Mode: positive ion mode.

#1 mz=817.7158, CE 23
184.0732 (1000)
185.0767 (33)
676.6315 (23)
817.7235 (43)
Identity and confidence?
C47H98N2O6P+; most likely C47H97N2O6P as [M+H]+. No structure assigned. Retention 9.1 min.
Fragment ions: 184.0732: C5H15NO4P+; 817.7235: precursor

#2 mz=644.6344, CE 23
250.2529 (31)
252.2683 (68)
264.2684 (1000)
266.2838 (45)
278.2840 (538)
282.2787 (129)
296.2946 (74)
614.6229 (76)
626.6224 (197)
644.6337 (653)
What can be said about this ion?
The ion is C43H82NO2+. Retention 9.1 min.
Fragment ions: 252.2683: C17H34N+; 264.2684: C18H34N+; 266.2838: C18H36N+; 278.2840: C19H36N+; 282.2787: C18H36NO+; 296.2946: C19H38NO+; 614.6229: C42H80NO+ loss of CH2O; 626.6224: C43H80NO+ loss of H2O; 644.6337: precursor

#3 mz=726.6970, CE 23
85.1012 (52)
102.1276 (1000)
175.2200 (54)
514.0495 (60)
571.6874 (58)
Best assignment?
The ion is C45H92NO5+. Retention 9.4 min.
Fragment ions: 85.1012: C6H13+

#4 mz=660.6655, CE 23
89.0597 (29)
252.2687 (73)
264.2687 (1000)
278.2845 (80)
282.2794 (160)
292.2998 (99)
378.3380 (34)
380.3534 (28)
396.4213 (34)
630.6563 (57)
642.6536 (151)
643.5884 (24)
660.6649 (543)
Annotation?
C44H86NO2+; most likely C44H87NO3 as [M+H-H2O]+. No structure assigned. Retention 9.8 min.
Fragment ions: 252.2687: C17H34N+; 264.2687: C18H34N+; 278.2845: C19H36N+; 282.2794: C18H36NO+; 292.2998: C20H38N+; 630.6563: C43H84NO+ loss of CH2O; 642.6536: C44H84NO+ loss of H2O; 660.6649: precursor

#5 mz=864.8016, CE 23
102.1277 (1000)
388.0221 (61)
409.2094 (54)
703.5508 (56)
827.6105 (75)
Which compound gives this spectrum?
The ion is C54H106NO6+. Retention 11.2 min.

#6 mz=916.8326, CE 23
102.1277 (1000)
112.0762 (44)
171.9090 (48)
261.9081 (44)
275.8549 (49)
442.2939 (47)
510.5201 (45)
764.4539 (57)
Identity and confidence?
The ion is C58H110NO6+. Retention 11.4 min.

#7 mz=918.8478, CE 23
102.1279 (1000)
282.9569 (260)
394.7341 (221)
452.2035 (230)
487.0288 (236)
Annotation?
The ion is C58H112NO6+. Likely class: Glycerolipids. Retention 11.9 min.

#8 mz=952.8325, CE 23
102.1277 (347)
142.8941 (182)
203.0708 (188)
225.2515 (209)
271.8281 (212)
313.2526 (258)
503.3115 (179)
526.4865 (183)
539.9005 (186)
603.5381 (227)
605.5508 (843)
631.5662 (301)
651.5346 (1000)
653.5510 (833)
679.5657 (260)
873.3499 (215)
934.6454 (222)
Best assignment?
The ion is C61H110NO6+. Retention 12.5 min.
Fragment ions: 203.0708: C12H11O3+; 313.2526: C22H33O+; 603.5381: C42H69NO+•; 605.5508: C39H73O4+; 631.5662: C41H75O4+; 651.5346: C43H71O4+; 653.5510: C43H73O4+; 679.5657: C45H75O4+

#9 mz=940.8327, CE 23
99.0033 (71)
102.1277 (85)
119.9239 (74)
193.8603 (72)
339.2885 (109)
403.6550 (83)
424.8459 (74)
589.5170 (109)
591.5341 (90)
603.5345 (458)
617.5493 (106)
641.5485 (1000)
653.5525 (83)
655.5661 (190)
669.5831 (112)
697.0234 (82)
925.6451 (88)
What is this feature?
triacylglycerol; TG 57:5; C60H106O6; [M+NH4]+. Only the total of carbons and double bonds is known. Retention 12.5 min.
Fragment ions: 102.1277: C6H16N+; 339.2885: C21H39O3+; 591.5341: C38H71O4+; 603.5345: C39H71O4+; 617.5493: C40H73O4+; 641.5485: C42H73O4+; 655.5661: C43H75O4+; 669.5831: C44H77O4+

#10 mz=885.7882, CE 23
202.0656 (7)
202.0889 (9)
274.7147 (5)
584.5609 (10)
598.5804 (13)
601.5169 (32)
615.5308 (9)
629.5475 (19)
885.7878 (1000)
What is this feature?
C55H106NaO6+; most likely C55H106O6 as [M+Na]+. No structure assigned. Likely class: Glycerolipids. Retention 13.0 min.
Fragment ions: 601.5169: C37H70NaO4+; 615.5308: C38H72NaO4+; 629.5475: C39H74NaO4+; 885.7878: precursor

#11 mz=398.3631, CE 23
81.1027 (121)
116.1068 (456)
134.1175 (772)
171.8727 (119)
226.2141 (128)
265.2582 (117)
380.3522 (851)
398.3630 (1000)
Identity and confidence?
C24H48NO3+; most likely C24H47NO3 as [M+H]+. No structure assigned. Likely class: Fatty Acyls. Retention 27.6 min.
Fragment ions: 116.1068: C6H14NO+; 134.1175: C6H16NO2+; 380.3522: C24H46NO2+ loss of H2O; 398.3630: precursor

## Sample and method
Species: Homo sapiens
Mass spectrometer: Thermo Orbitrap Exploris 240
Run details: material: cultured fibroblast cells; time: 48 hours post infection; strain: HFF-hTERT fibroblasts; treatment: mock infection; sample source: Primary human fibroblast cells (HFF)
Data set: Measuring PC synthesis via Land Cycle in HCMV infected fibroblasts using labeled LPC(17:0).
